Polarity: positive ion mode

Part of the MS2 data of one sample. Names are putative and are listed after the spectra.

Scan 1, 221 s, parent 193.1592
93.0699 (1855) (C7H9+)
95.0855 (710) (C7H11+ (C6H10O lost))
107.0856 (2410) (C8H11+ (C5H10O lost))
119.0857 (2103) (C9H11+ (C4H10O lost))
133.1014 (3311) (C10H13+ (C3H8O lost))
135.1170 (10000) (C10H15+ (C3H6O lost))
136.1204 (1081)
137.0963 (858) (C9H13O+ (C4H8 lost))
175.1483 (3862) (C13H19+ (H2O lost))
193.1591 (1594) (C13H21O+ precursor)
Scan 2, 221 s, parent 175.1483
69.0702 (824) (C5H9+)
81.0700 (1849) (C6H9+ (C7H10 lost))
95.0855 (1776) (C7H11+ (C6H8 lost))
105.0700 (2120) (C8H9+ (C5H10 lost))
107.0856 (732) (C8H11+ (C5H8 lost))
119.0857 (6685) (C9H11+ (C4H8 lost))
133.1014 (7793) (C10H13+ (C3H6 lost))
134.1047 (800)
147.1170 (1315) (C11H15+ (C2H4 lost))
175.1483 (10000) (C13H19+ precursor)
Scan 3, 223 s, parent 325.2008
95.0856 (1473) (C7H11+)
99.0441 (1781) (C5H7O2+)
107.0856 (1346) (C8H11+)
145.0498 (2644) (C6H9O4+)
149.0598 (10000) (C9H9O2+)
163.1116 (2186) (C11H15O+)
193.1226 (1337) (C12H17O2+)
205.1224 (1263) (C13H17O2+)
249.1844 (1356) (C16H25O2+ (C2H4O3 lost))
291.1955 (2190)
Scan 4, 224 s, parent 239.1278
59.0496 (298)
105.0336 (10000) (C7H5O+)
106.0369 (861)
163.0753 (8345) (C10H11O2+ (C3H8O2 lost))
164.0787 (1117)
Scan 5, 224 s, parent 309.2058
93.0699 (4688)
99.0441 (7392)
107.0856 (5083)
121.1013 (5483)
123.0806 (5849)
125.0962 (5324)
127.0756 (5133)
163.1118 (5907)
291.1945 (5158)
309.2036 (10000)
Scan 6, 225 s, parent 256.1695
105.0336 (2018) (C7H5O+)
163.0753 (4336)
164.0788 (554)
167.0856 (10000) (C13H11+ (C4H11NO lost))
168.0889 (1432)
Scan 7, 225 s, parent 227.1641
90.9767 (983)
109.0649 (1224) (C7H9O+)
109.1013 (1153) (C8H13+)
121.1013 (1234) (C9H13+)
123.0806 (3162) (C8H11O+)
149.0598 (897)
151.1119 (1180) (C10H15O+ (C3H8O2 lost))
169.0860 (1444) (C9H13O3+ (C4H10 lost))
209.1538 (10000) (C13H21O2+ (H2O lost))
210.1572 (1671)
Scan 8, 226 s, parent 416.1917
89.0597 (1873) (C4H9O2+)
99.0441 (827) (C5H7O2+)
105.0336 (710) (C7H5O+)
145.0499 (420) (C6H9O4+)
149.0598 (10000) (C9H9O2+)
150.0631 (814)
189.0759 (561) (C8H13O5+)
193.0862 (1006) (C11H13O3+)
233.1020 (729) (C10H17O6+)
293.1019 (347)

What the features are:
1 (193.1592): Ion C13H21O+, likely [M+H]+ of C13H20O; structure open. Confidence 0.79.
Ranked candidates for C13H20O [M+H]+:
Ionone, CC(=O)C=CC1C(C)=CCCC1(C)C 5%
1-(3-methyl-6-prop-1-en-2-ylcyclohex-2-en-1-yl)propan-2-one, C=C(C)C1CCC(C)=CC1CC(C)=O 5%
pseudoionone, CC(=O)C=CC=C(C)CCC=C(C)C 4%
none of these 86%
2 (175.1483): The ion is C13H19+.
3 (325.2008): Ion C18H29O5+, likely [M+H]+ of C18H28O5; structure open. Likely class: Benzene and substituted derivatives. Confidence 0.97.
Ranked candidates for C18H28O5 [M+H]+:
2-[2-[2-(2-methylbutoxy)ethoxy]ethoxy]ethyl benzoate, CCC(C)COCCOCCOCCOC(=O)c1ccccc1 7%
2-[2-(2-pentoxyethoxy)ethoxy]ethyl benzoate, CCCCCOCCOCCOCCOC(=O)c1ccccc1 3%
none of these 90%
4 (239.1278): Ion C13H19O4+, likely [M+H]+ of C13H18O4; structure open. Likely class: Benzene and substituted derivatives.
5 (309.2058): Unassigned.
6 (256.1695): The ion is C17H22NO+. Likely class: Benzene and substituted derivatives. Confidence 1.00.
7 (227.1641): The ion is C13H23O3+.
8 (416.1917): Ion C19H30NO9+, likely [M+NH4]+ of C19H26O9; structure open. Confidence 0.99.
Ranked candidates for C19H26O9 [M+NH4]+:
O=C(CCC(=O)OCCOCCOC(=O)c1ccccc1)OCCOCCO (in silico) 21%
none of these 79%
